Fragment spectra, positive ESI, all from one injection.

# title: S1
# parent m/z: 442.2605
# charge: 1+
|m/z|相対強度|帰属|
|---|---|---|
|160.0042|12||
|178.0148|100||
|180.0113|4||
|424.2488|19|C21H39NNaO4S+ (loss of H2O)|
|442.2563|7|precursor|
//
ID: Ion C21H41NNaO5S+, likely [M+Na]+ of C21H41NO5S; structure open. Estimated probability 0.98. tR 998 s.

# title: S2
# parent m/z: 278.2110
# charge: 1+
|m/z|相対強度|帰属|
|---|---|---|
|106.0650|4|C7H8N+|
|134.0596|26|C8H8NO+|
|150.0546|36|C8H8NO2+|
|151.0626|70|C8H9NO2+•|
|152.0655|6||
|166.0860|86|C9H12NO2+ (piece *OC(=O)c1ccc(N(C)C)cc1)|
|167.0897|10||
|278.2112|100|precursor|
//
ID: [M+H]+ of C17H27NO2: 2-Ethylhexyl 4-(dimethylamino)benzoate, CCCCC(CC)COC(=O)c1ccc(N(C)C)cc1. Estimated probability 0.96. tR 1097 s.
Possible structures for C17H27NO2 [M+H]+ (probability): 2-Ethylhexyl 4-(dimethylamino)benzoate, CCCCC(CC)COC(=O)c1ccc(N(C)C)cc1: 96%; other: 4%

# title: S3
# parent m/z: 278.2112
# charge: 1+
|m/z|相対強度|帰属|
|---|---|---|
|106.0649|5|C7H8N+|
|107.0735|2||
|134.0599|22|C8H8NO+|
|135.0628|2||
|150.0547|33|C8H8NO2+|
|151.0624|54|C8H9NO2+•|
|152.0664|6||
|166.0862|80|C9H12NO2+|
|167.0892|8||
|278.2112|100|precursor|
//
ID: Level 2: 2-Ethylhexyl 4-(dimethylamino)benzoate | C17H27NO2 | [M+H]+ | CCCCC(CC)COC(=O)c1ccc(N(C)C)cc1 Ambiguous: Terbucarb (CNC(=O)Oc1c(C(C)(C)C)cc(C)cc1C(C)(C)C) fits too. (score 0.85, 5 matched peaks). tR 1098 s.

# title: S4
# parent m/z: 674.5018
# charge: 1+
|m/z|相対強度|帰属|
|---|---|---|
|69.0694|5|C5H9+|
|70.0652|5|C4H8N+|
|83.0850|4||
|95.0855|4|C7H11+|
|115.0863|5|C5H11N2O+|
|138.0217|65||
|140.0178|3||
|156.0323|100||
|265.2529|16|C18H33O+|
|266.2571|3||
|392.2463|99||
|393.2502|20||
|394.2444|5|C17H34F2N5OS+|
|410.2570|100|C18H35F3N5S+|
|411.2599|22||
|412.2547|5|C20H35FN5OS+|
//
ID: Level 4: C36H66F3N5OS | [M+H]+. tR 1129 s.

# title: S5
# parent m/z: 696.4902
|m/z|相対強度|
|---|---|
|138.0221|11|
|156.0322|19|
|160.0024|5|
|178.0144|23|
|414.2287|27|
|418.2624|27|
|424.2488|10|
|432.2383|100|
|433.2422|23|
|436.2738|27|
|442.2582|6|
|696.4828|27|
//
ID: No annotation. tR 1130 s.

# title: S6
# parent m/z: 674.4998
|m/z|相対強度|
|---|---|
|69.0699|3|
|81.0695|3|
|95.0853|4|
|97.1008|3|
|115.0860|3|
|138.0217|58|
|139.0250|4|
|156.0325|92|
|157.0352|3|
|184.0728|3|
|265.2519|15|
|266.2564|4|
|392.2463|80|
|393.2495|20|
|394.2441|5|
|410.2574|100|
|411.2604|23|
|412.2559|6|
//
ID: Unassigned. tR 1143 s.

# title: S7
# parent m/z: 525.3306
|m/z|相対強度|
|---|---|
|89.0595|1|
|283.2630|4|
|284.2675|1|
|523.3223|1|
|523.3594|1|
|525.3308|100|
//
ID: Unknown. tR 1190 s.

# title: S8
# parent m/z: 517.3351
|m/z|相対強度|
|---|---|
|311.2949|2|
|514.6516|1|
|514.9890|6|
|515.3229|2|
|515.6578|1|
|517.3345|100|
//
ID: No confident match or formula. tR 1279 s.

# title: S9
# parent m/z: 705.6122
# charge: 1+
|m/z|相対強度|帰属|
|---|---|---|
|69.0696|7|C5H9+|
|70.0649|100|C4H8N+|
|81.0701|5|C6H9+|
|95.0854|8|C7H11+|
|97.0762|6|C5H9N2+|
|113.0717|5|C5H9N2O+|
|115.0867|88|C5H11N2O+|
|116.0706|20|C5H10NO2+|
|116.0906|7||
|133.0981|5|C5H13N2O2+|
|291.2675|10|C20H35O+|
|387.3369|5|C25H43N2O+|
|397.3450|7|C23H45N2O3+|
|405.3475|46|C25H45N2O2+|
|406.3520|14||
|407.3582|5||
|420.2157|8||
|421.2196|5||
|423.3578|38|C25H47N2O3+|
|424.3618|10||
|441.3665|7||
|671.4691|24||
|671.9699|17||
|672.4745|9||
|687.6024|5|C43H79N2O4+ (loss of H2O)|
|703.4741|38||
|705.6119|65|precursor|
//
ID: Ion C43H81N2O5+, likely [M+H]+ of C43H80N2O5; structure open. Estimated probability 0.94. tR 1290 s.
Possible structures for C43H80N2O5 [M+H]+ (probability): CCCCCCCCC=CCCCCCCCC(=O)OC(CCCCCCCC=CCCCCCCCC)CC(=O)NC(CCCN)C(=O)O (in silico): 16%; other: 84%

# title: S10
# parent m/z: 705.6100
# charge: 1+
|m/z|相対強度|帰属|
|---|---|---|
|69.0696|5|C5H9+|
|70.0650|100|C4H8N+|
|95.0851|8|C7H11+|
|109.1011|5|C8H13+|
|115.0865|88|C5H11N2O+|
|116.0707|23|C5H10NO2+|
|116.0897|6||
|226.9523|8||
|291.2687|12|C20H35O+|
|387.3369|10|C25H43N2O+|
|405.3478|69|C25H45N2O2+|
|406.3320|13|C25H44NO3+|
|406.3495|21||
|407.3605|11||
|420.2162|10||
|421.2173|7||
|423.3577|52|C25H47N2O3+|
|424.3617|15||
|441.3695|10|C25H49N2O4+|
|671.4703|26||
|671.9722|20||
|672.4740|7||
|687.6016|7|C43H79N2O4+ (loss of H2O)|
|703.4725|45||
|705.6124|93|precursor|
//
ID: Ion C43H81N2O5+, likely [M+H]+ of C43H80N2O5; structure open. Estimated probability 0.93. tR 1291 s.
Possible structures for C43H80N2O5 [M+H]+ (probability): CCCCCCCCC=CCCCCCCCC(=O)OC(CCCCCCCC=CCCCCCCCC)CC(=O)NC(CCCN)C(=O)O (in silico): 16%; other: 84%

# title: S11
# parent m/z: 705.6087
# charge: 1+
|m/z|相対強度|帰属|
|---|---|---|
|67.0543|4||
|69.0696|5|C5H9+|
|70.0649|100|C4H8N+|
|81.0690|7|C6H9+|
|83.0854|4|C6H11+|
|90.9761|4||
|93.0699|4||
|95.0853|8|C7H11+|
|97.0760|5|C5H9N2+|
|115.0865|79|C5H11N2O+|
|116.0707|16|C5H10NO2+|
|226.9525|6||
|265.2520|4||
|291.2679|10|C20H35O+|
|387.3357|7|C25H43N2O+|
|397.3429|4||
|405.3470|52|C25H45N2O2+|
|406.3311|9|C25H44NO3+|
|406.3505|15||
|407.3618|7|C25H47N2O2+|
|420.2145|6||
|421.2161|8||
|423.3575|44|C25H47N2O3+|
|424.3613|13||
|441.3695|10|C25H49N2O4+|
|671.4675|20||
|671.9719|13||
|672.4703|8||
|687.6016|8|C43H79N2O4+ (loss of H2O)|
|688.6077|5||
|703.4730|31||
|705.6128|86|precursor|
//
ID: Ion C43H81N2O5+, likely [M+H]+ of C43H80N2O5; structure open. Estimated probability 0.94. tR 1294 s.
Possible structures for C43H80N2O5 [M+H]+ (probability): CCCCCCCCC=CCCCCCCCC(=O)OC(CCCCCCCC=CCCCCCCCC)CC(=O)NC(CCCN)C(=O)O (in silico): 16%; other: 84%

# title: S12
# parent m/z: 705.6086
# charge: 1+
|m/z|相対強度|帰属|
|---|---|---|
|67.0539|5|C5H7+|
|69.0697|5|C5H9+|
|70.0647|100|C4H8N+|
|81.0697|6|C6H9+|
|83.0850|4||
|93.0690|4||
|95.0856|5|C7H11+|
|97.0758|4|C5H9N2+|
|113.0706|4|C5H9N2O+|
|115.0864|88|C5H11N2O+|
|116.0704|16|C5H10NO2+|
|116.0895|5||
|133.0973|4||
|141.0656|4|C6H9N2O2+|
|226.9506|6||
|291.2676|12|C20H35O+|
|387.3357|5||
|397.3415|5|C23H45N2O3+|
|405.3474|56|C25H45N2O2+|
|406.3497|18||
|407.3611|7||
|420.2169|7||
|421.2169|5||
|423.3571|43|C25H47N2O3+|
|424.3606|12||
|425.3704|6||
|441.3680|8|C25H49N2O4+|
|671.4677|18||
|671.9711|15||
|672.4752|8||
|687.6028|6|C43H79N2O4+ (loss of H2O)|
|703.4730|33||
|705.6117|81|precursor|
//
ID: Ion C43H81N2O5+, likely [M+H]+ of C43H80N2O5; structure open. Likely class: Carboxylic acids and derivatives. Estimated probability 0.95. tR 1295 s.
Possible structures for C43H80N2O5 [M+H]+ (probability): CCCCCCCCC=CCCCCCCCC(=O)OC(CCCCCCCC=CCCCCCCCC)CC(=O)NC(CCCN)C(=O)O (in silico): 16%; other: 84%

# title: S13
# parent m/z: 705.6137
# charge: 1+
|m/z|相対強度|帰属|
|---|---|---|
|70.0649|93|C4H8N+|
|71.0680|4||
|81.0694|10|C6H9+|
|87.0915|4||
|95.0857|7|C7H11+|
|97.0757|5|C5H9N2+|
|115.0866|100|C5H11N2O+|
|116.0703|17|C5H10NO2+|
|116.0901|5||
|141.0654|6|C6H9N2O2+|
|226.9519|8||
|291.2686|15|C20H35O+|
|387.3373|6|C25H43N2O+|
|397.3427|8|C23H45N2O3+|
|405.3471|69|C25H45N2O2+|
|406.3500|23||
|407.3601|5||
|420.2145|4||
|421.2170|5||
|423.3571|48|C25H47N2O3+|
|424.3609|12||
|425.3731|5|C25H49N2O3+|
|441.3682|8|C25H49N2O4+|
|671.4690|18||
|671.9714|13||
|672.4702|7||
|687.6031|7|C43H79N2O4+ (loss of H2O)|
|688.6047|5||
|703.4706|30||
|705.6118|91|precursor|
//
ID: Ion C43H81N2O5+, likely [M+H]+ of C43H80N2O5; structure open. Estimated probability 0.95. tR 1296 s.
Possible structures for C43H80N2O5 [M+H]+ (probability): CCCCCCCCC=CCCCCCCCC(=O)OC(CCCCCCCC=CCCCCCCCC)CC(=O)NC(CCCN)C(=O)O (in silico): 16%; other: 84%

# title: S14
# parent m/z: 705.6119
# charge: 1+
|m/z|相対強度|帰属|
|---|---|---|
|67.0540|5|C5H7+|
|69.0694|4||
|70.0648|100|C4H8N+|
|71.0686|4||
|81.0701|8|C6H9+|
|95.0855|7|C7H11+|
|97.0758|4||
|114.0553|3||
|115.0866|88|C5H11N2O+|
|116.0707|15|C5H10NO2+|
|116.0895|3||
|226.9519|5||
|291.2678|10|C20H35O+|
|387.3350|7||
|397.3419|7|C23H45N2O3+|
|405.3466|57|C25H45N2O2+|
|406.3318|11|C25H44NO3+|
|406.3502|16||
|407.3602|6||
|420.2156|4||
|421.2177|4||
|423.3574|50|C25H47N2O3+|
|424.3598|10||
|425.3704|5||
|441.3676|8|C25H49N2O4+|
|671.4699|15||
|671.9700|11||
|672.4714|4||
|687.6003|6|C43H79N2O4+ (loss of H2O)|
|688.6030|4||
|703.4713|27||
|705.6119|79|precursor|
//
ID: Ion C43H81N2O5+, likely [M+H]+ of C43H80N2O5; structure open. Estimated probability 0.95. tR 1298 s.
Possible structures for C43H80N2O5 [M+H]+ (probability): CCCCCCCCC=CCCCCCCCC(=O)OC(CCCCCCCC=CCCCCCCCC)CC(=O)NC(CCCN)C(=O)O (in silico): 16%; other: 84%

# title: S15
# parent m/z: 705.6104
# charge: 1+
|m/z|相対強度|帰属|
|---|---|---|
|69.0690|5|C5H9+|
|70.0646|91|C4H8N+|
|71.0680|4||
|81.0695|5|C6H9+|
|93.0696|3||
|95.0855|4|C7H11+|
|97.0748|4||
|115.0862|100|C5H11N2O+|
|116.0701|14|C5H10NO2+|
|116.0897|5||
|133.0974|3||
|141.0654|4||
|159.0763|3||
|226.9510|6||
|291.2681|10|C20H35O+|
|334.3094|3||
|387.3357|7|C25H43N2O+|
|397.3418|7|C23H45N2O3+|
|405.3464|60|C25H45N2O2+|
|406.3316|8|C25H44NO3+|
|406.3495|15||
|407.3608|4||
|420.2149|3||
|423.3575|44|C25H47N2O3+|
|424.3599|12||
|425.3646|3||
|441.3659|7||
|442.3719|3||
|671.4686|11||
|671.9689|8||
|672.4716|4||
|687.6023|8|C43H79N2O4+ (loss of H2O)|
|703.4715|19||
|705.6119|74|precursor|
//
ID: Ion C43H81N2O5+, likely [M+H]+ of C43H80N2O5; structure open. Estimated probability 0.96. tR 1301 s.
Possible structures for C43H80N2O5 [M+H]+ (probability): CCCCCCCCC=CCCCCCCCC(=O)OC(CCCCCCCC=CCCCCCCCC)CC(=O)NC(CCCN)C(=O)O (in silico): 16%; other: 84%

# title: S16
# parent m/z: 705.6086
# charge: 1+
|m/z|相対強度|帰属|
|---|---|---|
|67.0538|5|C5H7+|
|70.0649|100|C4H8N+|
|71.0681|5||
|79.0542|3||
|81.0695|5|C6H9+|
|83.0850|3||
|93.0701|4||
|95.0862|8|C7H11+|
|97.0758|5|C5H9N2+|
|97.1005|3||
|109.1006|3||
|114.0551|3||
|115.0866|93|C5H11N2O+|
|116.0706|18|C5H10NO2+|
|116.0896|5||
|133.0958|4||
|141.0658|4|C6H9N2O2+|
|226.9504|4||
|291.2683|11|C20H35O+|
|387.3376|6|C25H43N2O+|
|397.3418|6|C23H45N2O3+|
|405.3479|57|C25H45N2O2+|
|406.3320|7|C25H44NO3+|
|406.3506|16||
|407.3615|5|C25H47N2O2+|
|421.2196|5||
|423.3579|49|C25H47N2O3+|
|424.3622|12||
|425.3670|3||
|441.3687|8|C25H49N2O4+|
|671.4677|5||
|671.9695|4||
|687.6027|9|C43H79N2O4+ (loss of H2O)|
|688.6052|3||
|703.4727|16||
|705.6121|77|precursor|
//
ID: Ion C43H81N2O5+, likely [M+H]+ of C43H80N2O5; structure open. Estimated probability 0.96. tR 1303 s.
Possible structures for C43H80N2O5 [M+H]+ (probability): CCCCCCCCC=CCCCCCCCC(=O)OC(CCCCCCCC=CCCCCCCCC)CC(=O)NC(CCCN)C(=O)O (in silico): 16%; other: 84%

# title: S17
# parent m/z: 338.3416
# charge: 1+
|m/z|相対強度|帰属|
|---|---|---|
|67.0539|25|C5H7+|
|69.0696|69|C5H9+|
|71.0854|32|C5H11+|
|79.0540|16||
|81.0695|48|C6H9+|
|83.0852|85|C6H11+|
|85.1009|26|C6H13+|
|93.0696|18|C7H9+|
|95.0854|62|C7H11+|
|97.0647|26|C6H9O+|
|97.1010|99|C7H13+|
|100.0756|33|C5H10NO+|
|107.0854|22|C8H11+|
|109.1009|40|C8H13+|
|111.0805|31|C7H11O+|
|111.1166|62|C8H15+|
|114.0910|41|C6H12NO+|
|121.1010|43|C9H13+|
|123.1165|29|C9H15+|
|125.0961|24|C8H13O+|
|125.1323|28|C9H17+|
|128.1067|32|C7H14NO+|
|135.1165|48|C10H15+|
|137.1320|17|C10H17+|
|139.1115|18|C9H15O+|
|142.1224|26|C8H16NO+|
|149.1319|38|C11H17+|
|153.1272|17|C10H17O+|
|156.1381|19|C9H18NO+|
|163.1478|23|C12H19+|
|170.1541|15|C10H20NO+|
|177.1632|20|C13H21+|
|184.1691|19|C11H22NO+|
|303.3039|67|C22H39+ (loss of H2O + NH3)|
|321.3147|62|C22H41O+ (loss of NH3)|
|338.3417|100|precursor|
//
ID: C22H43NO, seen as [M+H]+: FA 22:1 amide. tR 1304 s.

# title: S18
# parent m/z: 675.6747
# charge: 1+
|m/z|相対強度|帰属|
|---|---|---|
|69.0693|9|C5H9+|
|81.0694|5|C6H9+|
|83.0856|10|C6H11+|
|95.0854|4|C7H11+|
|97.1010|6|C7H13+|
|111.1163|4||
|226.2163|4|C14H28NO+|
|303.3045|11|C22H39+|
|321.3147|25|C22H41O+|
|322.3175|5||
|338.3416|100|C22H44NO+|
|339.3450|25||
//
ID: The ion is C44H87N2O2+. Likely class: Fatty Acyls. Estimated probability 0.99. tR 1306 s.

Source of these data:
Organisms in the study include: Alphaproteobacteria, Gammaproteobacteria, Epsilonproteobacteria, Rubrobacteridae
Mass spectrometer: maXis
Study design: Sixty difficult-to-grow marine and terrestrial bacterial strains from four phyla were cultivated and their intracellular metabolomes profiled by LC-MS/MS. The aim was to compare metabolic potential across strains and phyla and pre-select promising producers of novel natural products. The design has one extract per strain and no treatment groups.
Extract: acetone extract of biomass
Method: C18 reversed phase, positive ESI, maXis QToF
Material: bacterial cells
Data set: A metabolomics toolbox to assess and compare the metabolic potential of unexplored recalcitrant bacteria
Tags: recalcitrant bacteria, marine bacteria, soil bacteria, novel bacteria species
